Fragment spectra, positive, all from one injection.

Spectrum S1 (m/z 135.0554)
(55.9349,3); (59.0497,4); (65.9978,2) <C3NO+ (C4H7N lost)>; (73.0288,3); (73.0651,6); (73.9454,2); (76.9284,2); (80.0498,7) <C5H6N+ (C2HNO lost)>
(81.0702,2); (83.9128,2); (90.9478,2); (91.0544,4); (94.0653,2); (97.0076,2); (106.0525,3) <C6H6N2+•>; (106.9922,4)
(107.0604,30) <C6H7N2+ (CO lost)>; (108.0445,2) <C6H6NO+ (HCN lost)>; (125.0026,3); (126.8650,2); (135.0554,100) <C7H7N2O+ (precursor)>
Interpretation: Ion formula C7H7N2O+; adduct and structure open. (p = 1.00). RT 115 s.

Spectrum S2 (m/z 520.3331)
(55.9019,5); (71.0260,4); (79.0463,5); (87.0441,6) <C4H7O2+>; (89.0599,100) <C4H9O2+>; (90.0631,6); (102.0449,4); (103.1378,4)
(131.0702,8) <C6H11O3+>; (133.0861,54) <C6H13O3+>; (148.9292,4); (177.1123,17) <C8H17O4+>; (206.7583,5); (274.0995,5); (320.0107,6); (337.9366,6)
Interpretation: C22H46O12, [M+NH4]+: undecaethylene glycol or an isomer (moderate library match). OCCOCCOCCOCCOCCOCCOCCOCCOCCOCCOCCO. Class: Organic oxygen compounds / Organooxygen compounds. RT 150 s.

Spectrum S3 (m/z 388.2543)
(73.0652,2); (87.0441,4); (89.0598,100) <C4H9O2+>; (90.0631,3); (133.0860,63) <C6H13O3+>; (134.0895,4); (177.1124,14) <C8H17O4+>; (221.1387,3)
(292.7814,3); (324.6708,3); (371.2273,11) <C16H35O9+ (NH3 lost)>; (372.2314,3)
Interpretation: [M+NH4]+ of C16H34O9: Octaethylene glycol, OCCOCCOCCOCCOCCOCCOCCOCCO, or an isomer much like it. Class: Organooxygen compounds. (p = 0.92). RT 75 s.
Possible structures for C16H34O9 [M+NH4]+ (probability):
0.45 Octaethylene glycol, OCCOCCOCCOCCOCCOCCOCCOCCO
0.55 other

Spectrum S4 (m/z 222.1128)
(58.0657,41) <C3H8N+ (C9H8O3 lost)>; (60.0813,9) <C3H10N+ (C9H6O3 lost)>; (72.0812,6) <C4H10N+ (C8H6O3 lost)>; (79.0544,12) <C6H7+ (C6H9NO3 lost)>; (91.0544,12) <C7H7+ (C5H9NO3 lost)>; (93.0699,34) <C7H9+ (C5H7NO3 lost)>; (119.0491,31) <C8H7O+ (C4H9NO2 lost)>; (120.0528,6)
(121.0649,21) <C8H9O+ (C4H7NO2 lost)>; (135.0441,15) <C8H7O2+ (C4H9NO lost)>; (137.9641,7); (149.0234,25) <C8H5O3+ (C4H11N lost)>; (155.9748,10); (163.0388,12) <C9H7O3+ (C3H9N lost)>; (165.0548,29) <C9H9O3+ (C3H7N lost)>; (177.0545,8) <C10H9O3+ (C2H7N lost)>
(178.1227,42) <C11H16NO+ (CO2 lost)>; (179.1261,8); (200.9719,6); (222.1126,100) <C12H16NO3+ (precursor)>
Interpretation: Ion formula C12H16NO3+; adduct and structure open. (p = 0.99). RT 179 s.

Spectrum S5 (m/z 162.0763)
(55.0548,20) <C4H7+ (C2H5NO4 lost)>; (57.0704,29) <C4H9+ (C2H3NO4 lost)>; (60.0449,13) <C2H6NO+ (C4H6O3 lost)>; (61.0289,32) <C2H5O2+ (C4H7NO2 lost)>; (69.0339,24) <C4H5O+ (C2H7NO3 lost)>; (70.0655,9) <C4H8N+ (C2H4O4 lost)>; (71.0495,6) <C4H7O+ (C2H5NO3 lost)>; (72.0447,14) <C3H6NO+ (C3H6O3 lost)>
(73.0287,34) <C3H5O2+ (C3H7NO2 lost)>; (74.0604,9) <C3H8NO+ (C3H4O3 lost)>; (81.0338,7) <C5H5O+ (CH7NO3 lost)>; (84.9599,21); (85.0286,43) <C4H5O2+ (C2H7NO2 lost)>; (88.0758,14) <C4H10NO+ (C2H2O3 lost)>; (89.0599,30) <C4H9O2+ (C2H3NO2 lost)>; (91.0390,15) <C3H7O3+ (C3H5NO lost)>
(97.0286,8) <C5H5O2+ (CH7NO2 lost)>; (98.0601,14) <C5H8NO+ (CH2O2 + H2O lost)>; (99.0441,11) <C5H7O2+ (CH5NO2 lost)>; (107.0703,11) <C4H11O3+ (C2HNO lost)>; (116.0707,100) <C5H10NO2+ (CH2O2 lost)>; (117.0546,27) <C5H9O3+ (CH3NO lost)>; (117.0742,7); (126.0550,6) <C6H8NO2+ (2 H2O lost)>
(127.0389,6) <C6H7O3+ (H2O + NH3 lost)>; (134.0814,22) <C5H12NO3+ (CO lost)>; (144.0658,30) <C6H10NO3+ (H2O lost)>; (162.0761,11) <C6H12NO4+ (precursor)>
Interpretation: Ion formula C6H12NO4+; adduct and structure open. (p = 1.00). RT 129 s.

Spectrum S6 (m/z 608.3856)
(56.9824,5); (87.0442,15) <C4H7O2+>; (88.0074,8); (89.0598,100) <C4H9O2+ (*CCOCCO)>; (90.0630,6); (133.0861,45) <C6H13O3+ (*CCOCCOCCO)>; (177.1123,6) <C8H17O4+ (*CCOCCOCCOCCO)>; (319.7738,6)
(319.9202,7); (376.0659,6); (494.9805,7); (573.9771,6)
Interpretation: [M+NH4]+ of C26H54O14: HO-PEG13-OH, OCCOCCOCCOCCOCCOCCOCCOCCOCCOCCOCCOCCOCCO. Class: Organooxygen compounds. (p = 0.95). RT 139 s.
Possible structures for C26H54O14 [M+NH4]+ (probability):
0.95 HO-PEG13-OH, OCCOCCOCCOCCOCCOCCOCCOCCOCCOCCOCCOCCOCCO
0.05 other

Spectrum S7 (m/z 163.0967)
(55.0184,2); (55.0548,3); (57.0340,22) <C3H5O+ (C4H10O3 lost)>; (61.0289,15) <C2H5O2+ (C5H10O2 lost)>; (69.0338,16) <C4H5O+ (C3H10O3 lost)>; (71.0495,100) <C4H7O+ (C3H8O3 lost)>; (72.0528,6); (73.0287,12) <C3H5O2+ (C4H10O2 lost)>
(74.0603,3); (75.0444,4) <C3H7O2+ (C4H8O2 lost)>; (81.0338,3); (85.0286,27) <C4H5O2+ (C3H10O2 lost)>; (89.0599,23) <C4H9O2+ (C3H6O2 lost)>; (91.0391,8) <C3H7O3+ (C4H8O lost)>; (96.0444,2); (97.0285,6) <C5H5O2+ (C2H10O2 lost)>
(99.0442,8) <C5H7O2+ (C2H8O2 lost)>; (103.0389,3); (116.0707,6); (117.0547,23) <C5H9O3+ (C2H6O lost)>; (122.0603,4); (127.0390,3); (129.0546,3); (134.0813,5)
(136.0756,3); (144.0657,6); (145.0498,3); (145.0861,30) <C7H13O3+ (H2O lost)>
Interpretation: Ion formula C7H15O4+; adduct and structure open. (p = 1.00). RT 67 s.

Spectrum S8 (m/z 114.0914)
(55.0184,1) <C3H3O+ (C3H9N lost)>; (55.0548,5) <C4H7+ (C2H5NO lost)>; (57.0340,1) <C3H5O+ (C3H7N lost)>; (58.0656,1) <C3H8N+ (C3H4O lost)>; (60.0449,1) <C2H6NO+ (C4H6 lost)>; (67.0547,1) <C5H7+ (CH5NO lost)>; (68.0499,1) <C4H6N+ (C2H6O lost)>; (69.0339,3) <C4H5O+ (C2H7N lost)>
(69.0452,2); (69.0702,6) <C5H9+ (CH3NO lost)>; (70.0655,7) <C4H8N+ (C2H4O lost)>; (71.0294,4); (71.0495,2) <C4H7O+ (C2H5N lost)>; (72.0811,27) <C4H10N+ (C2H2O lost)>; (72.9358,1); (72.9374,6)
(74.0967,3); (79.0544,4) <C6H7+ (H2O + NH3 lost)>; (82.0291,2); (85.0761,2); (86.0602,6) <C4H8NO+ (C2H4 lost)>; (87.0919,1); (90.9479,2); (96.0444,1)
(96.0808,14) <C6H10N+ (H2O lost)>; (97.0649,2) <C6H9O+ (NH3 lost)>; (98.0965,3); (114.0914,100) <C6H12NO+ (precursor)>
Interpretation: Ion formula C6H12NO+; adduct and structure open. (p = 1.00). RT 181 s.

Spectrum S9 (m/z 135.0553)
(55.0378,1); (55.9349,5); (59.0497,5); (73.0288,5); (73.0651,3); (74.0239,3); (75.0425,1); (77.0872,1)
(80.0497,14) <C5H6N+ (C2HNO lost)>; (90.9477,4); (91.0543,4); (92.9498,2); (94.0650,2); (97.0078,5); (97.0286,2); (99.0437,2)
(106.9919,4); (107.0605,35) <C6H7N2+ (CO lost)>; (108.0638,2); (109.0761,2); (113.0406,2); (114.8973,2); (125.0025,5); (135.0554,100) <C7H7N2O+ (precursor)>
Interpretation: Ion formula C7H7N2O+; adduct and structure open. (p = 1.00). RT 62 s.

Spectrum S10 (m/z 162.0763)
(57.0340,13) <C3H5O+ (C3H7NO3 lost)>; (57.0704,13) <C4H9+ (C2H3NO4 lost)>; (60.0449,24) <C2H6NO+ (C4H6O3 lost)>; (61.0289,53) <C2H5O2+ (C4H7NO2 lost)>; (69.0339,61) <C4H5O+ (C2H7NO3 lost)>; (70.0655,17) <C4H8N+ (C2H4O4 lost)>; (71.0495,28) <C4H7O+ (C2H5NO3 lost)>; (72.0447,10) <C3H6NO+ (C3H6O3 lost)>
(73.0288,43) <C3H5O2+ (C3H7NO2 lost)>; (74.0603,20) <C3H8NO+ (C3H4O3 lost)>; (75.0445,10) <C3H7O2+ (C3H5NO2 lost)>; (84.9598,30); (85.0286,90) <C4H5O2+ (C2H7NO2 lost)>; (86.0238,12) <C3H4NO2+ (C3H8O2 lost)>; (89.0596,11) <C4H9O2+ (C2H3NO2 lost)>; (91.0390,14) <C3H7O3+ (C3H5NO lost)>
(97.0285,26) <C5H5O2+ (CH7NO2 lost)>; (98.0601,12) <C5H8NO+ (CH2O2 + H2O lost)>; (99.0442,42) <C5H7O2+ (CH5NO2 lost)>; (101.0598,15) <C5H9O2+ (CH3NO2 lost)>; (116.0707,86) <C5H10NO2+ (CH2O2 lost)>; (117.0547,100) <C5H9O3+ (CH3NO lost)>; (126.0550,10) <C6H8NO2+ (2 H2O lost)>; (127.0390,12) <C6H7O3+ (H2O + NH3 lost)>
(134.0812,57) <C5H12NO3+ (CO lost)>; (144.0657,45) <C6H10NO3+ (H2O lost)>; (145.0500,10) <C6H9O4+ (NH3 lost)>; (162.0760,34) <C6H12NO4+ (precursor)>
Interpretation: Formula only (level 4): ion C6H12NO4+; adduct uncertain. RT 83 s.

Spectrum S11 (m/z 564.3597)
(59.9152,5); (87.0443,6) <C4H7O2+>; (89.0598,100) <C4H9O2+ (*CCOCCO)>; (121.0589,5); (122.1104,5); (126.0348,4); (133.0860,52) <C6H13O3+ (*CCOCCOCCO)>; (177.1121,10) <C8H17O4+ (*CCOCCOCCOCCO)>
(183.1951,5); (247.0136,5); (345.9749,5); (394.8302,5); (411.3415,5)
Interpretation: [M+NH4]+ of C24H50O13: dodecaethylene glycol, OCCOCCOCCOCCOCCOCCOCCOCCOCCOCCOCCOCCO. Class: Organooxygen compounds. (p = 0.94). RT 154 s.
Possible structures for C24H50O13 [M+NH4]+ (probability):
0.94 dodecaethylene glycol, OCCOCCOCCOCCOCCOCCOCCOCCOCCOCCOCCOCCO
0.06 other

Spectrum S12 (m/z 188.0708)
(58.0657,8); (67.0547,7) <C5H7+ (C6H3NO2 lost)>; (81.0337,13) <C5H5O+ (C6H5NO lost)>; (81.0701,19); (83.0859,10); (95.0856,8); (97.0650,11); (107.0857,7)
(109.0649,6); (110.0602,5); (111.0442,9) <C6H7O2+ (C5H3N lost)>; (111.0809,6); (118.0652,22) <C8H8N+ (C3H2O2 lost)>; (119.0682,5); (125.0600,8); (125.0963,10)
(127.0754,12); (128.9507,5); (129.0546,7); (142.0868,7); (144.0809,22) <C10H10N+ (CO2 lost)>; (144.1019,7); (146.0602,100) <C9H8NO+ (C2H2O lost)>; (153.0909,8)
(170.0602,8) <C11H8NO+ (H2O lost)>; (171.1019,7); (182.9586,6); (188.0704,23) <C11H10NO2+ (precursor)>
Interpretation: Ion formula C11H10NO2+; adduct and structure open. (p = 1.00). RT 51 s.

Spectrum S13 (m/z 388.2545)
(50.9864,4); (52.9690,4); (53.0266,5); (61.9755,4); (87.0442,5) <C4H7O2+>; (89.0598,100) <C4H9O2+>; (107.9762,5); (133.0859,74) <C6H13O3+>
(134.0893,6); (177.1124,12) <C8H17O4+>; (177.8154,5); (178.0089,5); (371.2283,16) <C16H35O9+ (NH3 lost)>
Interpretation: [M+NH4]+ of C16H34O9: Octaethylene glycol, OCCOCCOCCOCCOCCOCCOCCOCCO, or an isomer much like it. Class: Organooxygen compounds. (p = 0.91). RT 136 s.
Possible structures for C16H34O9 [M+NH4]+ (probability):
0.48 Octaethylene glycol, OCCOCCOCCOCCOCCOCCOCCOCCO
0.52 other

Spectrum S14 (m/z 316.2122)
(62.0606,5) <C2H8NO+>; (81.0701,5) <C6H9+>; (84.0809,3); (102.0915,100) <C5H12NO+>; (103.0948,5); (115.0392,5) <C5H7O3+>; (123.1169,21) <C9H15+ (C7H15NO5 lost)>; (124.1202,2)
(128.1071,3); (184.1697,3); (316.2122,48) <C16H30NO5+ (precursor)>
Interpretation: Likely formula C16H29NO5 ([M+H]+, ion C16H30NO5+). Class: Fatty Acyls. (p = 0.91). RT 72 s.
Possible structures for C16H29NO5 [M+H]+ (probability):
0.11 COC(=O)CCC(=O)OCCN1C(C)(C)CC(O)CC1(C)C
0.03 CC1(C)CC(OC(=O)CCCC(=O)O)CC(C)(C)N1CCO (in silico)
0.03 COC(=O)CCC(=O)OC1CC(C)(C)N(CCO)C(C)(C)C1 (in silico)
0.83 other

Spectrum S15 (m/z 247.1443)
(60.0813,58) <C3H10N+ protonated trimethylamine>; (118.0652,2) <C8H8N+ (*c1c[nH]c2ccccc12)>; (144.0809,5) <C10H10N+ (C4H9NO2 lost)>; (146.0602,34) <C9H8NO+ (C5H11NO lost)>; (147.0635,3); (188.0707,100) <C11H10NO2+ (C3H9N lost)>; (189.0741,13); (247.1444,5) <C14H19N2O2+ (precursor)>
Interpretation: Neutral formula C14H18N2O2 ([M+H]+); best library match Hypaphorine, SMILES C[N+](C)(C)C(Cc1c[nH]c2ccccc12)C(=O)[O-]. Compound class: Carboxylic acids and derivatives. RT 68 s.

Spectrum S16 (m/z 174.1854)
(55.0548,3) <C4H7+ (C6H17NO lost)>; (57.0704,4) <C4H9+ (C6H15NO lost)>; (58.0656,4) <C3H8N+ (C7H16O lost)>; (62.0605,14) <C2H8NO+ (C8H16 lost)>; (69.0702,4) <C5H9+ (C5H15NO lost)>; (71.0859,10) <C5H11+ (C5H13NO lost)>; (80.0496,6); (83.0493,4)
(97.0285,3); (97.0479,3); (97.0650,5); (100.1121,4) <C6H14N+ (C4H10O lost)>; (111.0440,5); (115.0751,4); (128.0706,5); (128.1067,3)
(128.1433,4) <C8H18N+ (C2H6O lost)>; (129.0545,4); (130.0392,5); (146.9209,4); (156.1749,13) <C10H22N+ (H2O lost)>; (174.1853,100) <C10H24NO+ (precursor)>
Interpretation: Likely formula C10H23NO ([M+H]+, ion C10H24NO+). (p = 0.92). RT 169 s.
Possible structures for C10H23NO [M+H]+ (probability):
0.32 2-(dibutylamino)ethanol, CCCCN(CCO)CCCC
0.04 2-(2-ethylhexylamino)ethanol, CCCCC(CC)CNCCO
0.64 other

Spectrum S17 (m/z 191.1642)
(57.0704,17) <C4H9+ (C6H14O3 lost)>; (59.0497,100) <C3H7O+ (C7H16O2 lost)>; (60.0530,5); (62.9823,2); (73.0288,12) <C3H5O2+ (C7H18O lost)>; (96.0444,3); (98.0606,2); (109.1014,2)
(110.0088,3); (128.0195,10); (133.0647,3); (135.0723,2); (148.8215,2); (174.0545,2); (182.9328,2)
Interpretation: Likely formula C10H22O3 ([M+H]+, ion C10H23O3+). Class: Organooxygen compounds. (p = 0.96). RT 204 s.
Possible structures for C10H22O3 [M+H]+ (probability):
0.22 1-(1-butoxypropan-2-yloxy)propan-2-ol, CCCCOCC(C)OCC(C)O
0.06 2-(2-butoxypropoxy)propan-1-ol, CCCCOC(C)COC(C)CO
0.04 3-(3-butoxypropoxy)propan-1-ol, CCCCOCCCOCCCO (in silico)
0.68 other

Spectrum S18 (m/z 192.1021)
(57.0340,2) <C3H5O+ (C8H9NO lost)>; (59.0496,24) <C3H7O+ (C8H7NO lost)>; (73.0287,2) <C3H5O2+ (C8H9N lost)>; (84.9596,2); (95.0858,3) <C7H11+ (C4H3NO2 lost)>; (96.0442,3) <C5H6NO+ (C6H8O lost)>; (98.0602,3) <C5H8NO+ (C6H6O lost)>; (99.0442,2) <C5H7O2+ (C6H7N lost)>
(101.0600,3) <C5H9O2+ (C6H5N lost)>; (129.0184,2); (133.0651,3) <C9H9O+ (C2H5NO lost)>; (133.1012,3) <C10H13+ (CHNO2 lost)>; (135.0443,6) <C8H7O2+ (C3H7N lost)>; (147.0806,3) <C10H11O+ (CH3NO lost)>; (148.0757,3) <C9H10NO+ (C2H4O lost)>; (157.0134,2)
(166.0867,2) <C9H12NO2+ (C2H2 lost)>; (170.9734,2); (172.7999,2); (175.0788,2); (176.0705,2) <C10H10NO2+ (CH4 lost)>; (187.8266,2); (192.1020,100) <C11H14NO2+ (precursor)>
Interpretation: Ion formula C11H14NO2+; adduct and structure open. (p = 0.90). RT 76 s.

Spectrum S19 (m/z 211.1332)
(67.0546,15) <C5H7+ (C7H12O3 lost)>; (69.0703,17) <C5H9+ (C7H10O3 lost)>; (71.0496,9) <C4H7O+ (C8H12O2 lost)>; (73.0400,14); (79.0545,11) <C6H7+ (C6H12O3 lost)>; (80.9481,25); (81.0701,21) <C6H9+ (C6H10O3 lost)>; (82.9451,14)
(83.0858,15) <C6H11+ (C6H8O3 lost)>; (88.0758,15); (93.0700,18) <C7H9+ (C5H10O3 lost)>; (95.0855,10) <C7H11+ (C5H8O3 lost)>; (105.0339,9) <C7H5O+ (C5H14O2 lost)>; (107.0857,15) <C8H11+ (C4H8O3 lost)>; (109.1014,16) <C8H13+ (C4H6O3 lost)>; (111.0441,17) <C6H7O2+ (C6H12O lost)>
(123.0805,76) <C8H11O+ (C4H8O2 lost)>; (135.1172,12) <C10H15+ (C2H4O3 lost)>; (149.1327,16) <C11H17+ (CH2O3 lost)>; (152.1068,9); (153.0912,49) <C9H13O2+ (C3H6O lost)>; (166.1591,14); (167.1546,9); (177.1277,12)
(193.1224,16) <C12H17O2+ (H2O lost)>; (195.1230,10); (195.1384,11); (211.1331,100) <C12H19O3+ (precursor)>
Interpretation: Ion formula C12H19O3+; adduct and structure open. (p = 1.00). RT 204 s.

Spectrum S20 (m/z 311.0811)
(68.0499,5) <C4H6N+>; (92.0495,22) <C6H6N+>; (108.0444,55) <C6H6NO+>; (109.0478,3); (110.0601,4) <C6H8NO+>; (127.0502,4) <C5H7N2O2+ (C7H8N2O2S lost)>; (154.0612,5) <C6H8N3O2+ (C6H7NO2S lost)>; (155.0691,6)
(156.0114,82) <C6H6NO2S+ (C6H9N3O2 lost)>; (156.0769,100) <C6H10N3O2+ (C6H5NO2S lost)>; (157.0150,6); (157.0800,6); (158.0074,2); (173.0585,4); (218.0231,14) <C6H8N3O4S+ (C6H7N lost)>; (230.0800,5)
(245.1034,22) <C12H13N4O2+ (H2O2S lost)>; (246.1071,3); (311.0810,90) <C12H15N4O4S+ (precursor)>
Interpretation: [M+H]+ of Sulfadimethoxine (C12H14N4O4S); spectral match. c1cc(S(=O)(=O)Nc2cc(OC)nc(OC)n2)ccc1N Ambiguous: Sulfadoxine (COc1ncnc(NS(=O)(=O)c2ccc(N)cc2)c1OC) fits too. Compound class: Benzenoids > Benzene and substituted derivatives. RT 188 s.

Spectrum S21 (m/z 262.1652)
(67.0546,11) <C5H7+ (C7H17NO5 lost)>; (80.9480,8); (81.0700,9) <C6H9+ (C6H15NO5 lost)>; (88.0759,8); (93.0700,7) <C7H9+ (C5H15NO5 lost)>; (95.0856,6) <C7H11+ (C5H13NO5 lost)>; (101.0597,8) <C5H9O2+ (C7H15NO3 lost)>; (109.1012,11) <C8H13+ (C4H11NO5 lost)>
(111.0441,35) <C6H7O2+ (C6H17NO3 lost)>; (111.0802,8) <C7H11O+ (C5H13NO4 lost)>; (113.0597,6) <C6H9O2+ (C6H15NO3 lost)>; (121.1014,6) <C9H13+ (C3H11NO5 lost)>; (135.1170,6) <C10H15+ (C2H9NO5 lost)>; (145.1010,9) <C11H13+ (CH11NO5 lost)>; (147.1170,8) <C11H15+ (CH9NO5 lost)>; (153.1274,10) <C10H17O+ (C2H7NO4 lost)>
(163.1120,27) <C11H15O+ (CH9NO4 lost)>; (173.0963,15) <C12H13O+ (H11NO4 lost)>; (181.1224,50) <C11H17O2+ (CH7NO3 lost)>; (182.0603,6); (182.1256,9); (191.1066,72) <C12H15O2+ (H9NO3 lost)>; (192.1096,9); (200.2012,32)
(205.0812,8); (209.1172,37) <C12H17O3+ (2 H2O + NH3 lost)>; (227.1278,100) <C12H19O4+ (H2O + NH3 lost)>; (228.1318,11)
Interpretation: Ion formula C12H24NO5+; adduct and structure open. (p = 1.00). RT 183 s.

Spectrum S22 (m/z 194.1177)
(58.0656,19) <C3H8N+ (C8H8O2 lost)>; (61.9855,4); (64.9802,4); (69.0764,3); (73.0288,5) <C3H5O2+ (C8H11N lost)>; (80.0496,4) <C5H6N+ (C6H10O2 lost)>; (83.0493,6) <C5H7O+ (C6H9NO lost)>; (89.0599,24)
(91.0837,4); (93.0700,8) <C7H9+ (C4H7NO2 lost)>; (97.0649,5) <C6H9O+ (C5H7NO lost)>; (107.0860,5) <C8H11+ (C3H5NO2 lost)>; (121.0648,5) <C8H9O+ (C3H7NO lost)>; (121.1014,6) <C9H13+ (C2H3NO2 lost)>; (126.0552,5) <C6H8NO2+ (C5H8 lost)>; (126.9719,5)
(133.0859,5); (135.0441,49) <C8H7O2+ (C3H9N lost)>; (136.0758,9) <C8H10NO+ (C3H6O lost)>; (138.0665,7); (149.0596,4) <C9H9O2+ (C2H7N lost)>; (149.0963,7) <C10H13O+ (CH3NO lost)>; (149.8940,4); (170.9732,6)
(172.9777,7); (176.0633,4); (176.0705,9); (194.1177,100) <C11H16NO2+ (precursor)>
Interpretation: Ion formula C11H16NO2+; adduct and structure open. (p = 0.95). RT 67 s.
Possible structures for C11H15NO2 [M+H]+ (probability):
0.07 1,3-Benzodioxolylbutanamine, CCC(N)Cc1ccc2c(c1)OCO2
0.06 3,4-Methylenedioxy-N-methylamphetamine (MDMA), CNC(C)Cc1ccc2c(c1)OCO2
0.87 other

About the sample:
Sample origin: Homo sapiens
Instrument: Q Exactive
Study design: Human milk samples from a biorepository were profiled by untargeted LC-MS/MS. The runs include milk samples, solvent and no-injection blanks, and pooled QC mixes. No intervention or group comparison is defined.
Sample: material: human milk
Repository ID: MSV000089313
